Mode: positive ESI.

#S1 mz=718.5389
top [> 50 %]: 577.5183 [C37H69O4+]
high [15–50 %]: 184.0730 [C5H15NO4P+]
mid [4–15 %]: 264.2697 [C18H34N+],520.5114 [C34H66NO2+]
What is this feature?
Composition C39H77NO8P+; not identified further. Confidence 1.00. Retention 405 s.

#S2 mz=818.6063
top [> 50 %]: 184.0739 [C5H15NO4P+],810.6041
mid [4–15 %]: 760.5784
low [≤ 4 %]: 125.0001,677.5510
Annotation?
Level 3: PC O-40:7 | C48H84NO7P | [M+H]+. Retention 406 s.

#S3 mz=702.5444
top [> 50 %]: 339.2903 [C21H39O3+],702.5428 [C39H77NO7P+ (precursor)]
high [15–50 %]: 313.2745 [C19H37O3+],364.2619,561.5245 [C37H69O3+]
mid [4–15 %]: 264.2690 [C18H34N+],390.2779 [C20H41NO4P+]
low [≤ 4 %]: 252.2690,266.2845,279.2689 [C19H35O+],282.2794 [C18H36NO+],462.2993 [C23H45NO6P+],684.5334 [C39H75NO6P+ loss of H2O]
Annotation?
Composition C39H77NO7P+; not identified further. Confidence 1.00. Retention 423 s.

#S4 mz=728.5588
top [> 50 %]: 728.5609 [C41H79NO7P+ (precursor)]
high [15–50 %]: 337.2750 [C21H37O3+],392.2937,580.5408
mid [4–15 %]: 587.5419 [C39H71O3+],721.5571
low [≤ 4 %]: 294.3154,307.3001 [C21H39O+],339.2907 [C21H39O3+],364.2608 [C18H39NO4P+],365.3056 [C23H41O3+],460.2832 [C23H43NO6P+],579.5377,710.5477
Annotation?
Composition C41H79NO7P+; not identified further. Confidence 0.99. Retention 434 s.

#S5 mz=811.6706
top [> 50 %]: 184.0736 [C5H15NO4P+],752.5448
high [15–50 %]: 361.2752,392.2943,628.5342
mid [4–15 %]: 146.9819,294.3160 [C20H40N+],606.5539,611.5409,793.6583 [C47H90N2O5P+ loss of H2O],809.0549
low [≤ 4 %]: 307.3008,627.5330,751.5254,753.5629
What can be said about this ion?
C47H92N2O6P+; most likely C47H91N2O6P as [M+H]+. No structure assigned. Confidence 0.97. Retention 435 s.

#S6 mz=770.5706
top [> 50 %]: 605.5519 [C39H73O4+],770.5677 [C43H81NO8P+ (precursor)]
high [15–50 %]: 629.5515 [C41H73O4+],758.5737
mid [4–15 %]: 184.0737,341.3043 [C21H41O3+],740.6349
What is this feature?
phosphatidylethanolamine; PE 38:3; C43H80NO8P; [M+H]+. Retention 439 s.

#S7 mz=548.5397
top [> 50 %]: 264.2699 [C18H34N+],548.5419 [C36H70NO2+ (precursor)]
mid [4–15 %]: 252.2703,282.2810,530.5322 [C36H68NO+ loss of H2O]
low [≤ 4 %]: 518.5269
Annotation?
Composition C36H70NO2+; not identified further. Confidence 1.00. Retention 441 s.

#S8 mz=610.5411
top [> 50 %]: 313.2740 [C19H37O3+],337.2731 [C21H37O3+],575.5040 [C37H67O4+ loss of H2O + NH3],610.5406 [C37H72NO5+ (precursor)]
high [15–50 %]: 262.2530 [C18H32N+],574.5526
mid [4–15 %]: 263.2371 [C18H31O+],279.1611,280.2652 [C18H34NO+],391.2885,593.5128 [C37H69O5+ loss of NH3]
low [≤ 4 %]: 339.2886,449.3377,478.3885,556.5454
Best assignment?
Composition C37H72NO5+; not identified further. Confidence 0.98. Retention 452 s.

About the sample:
Species: Mus musculus
Material: retinal tissue
Genotype: wild type
Time: 1 year old
Dataset: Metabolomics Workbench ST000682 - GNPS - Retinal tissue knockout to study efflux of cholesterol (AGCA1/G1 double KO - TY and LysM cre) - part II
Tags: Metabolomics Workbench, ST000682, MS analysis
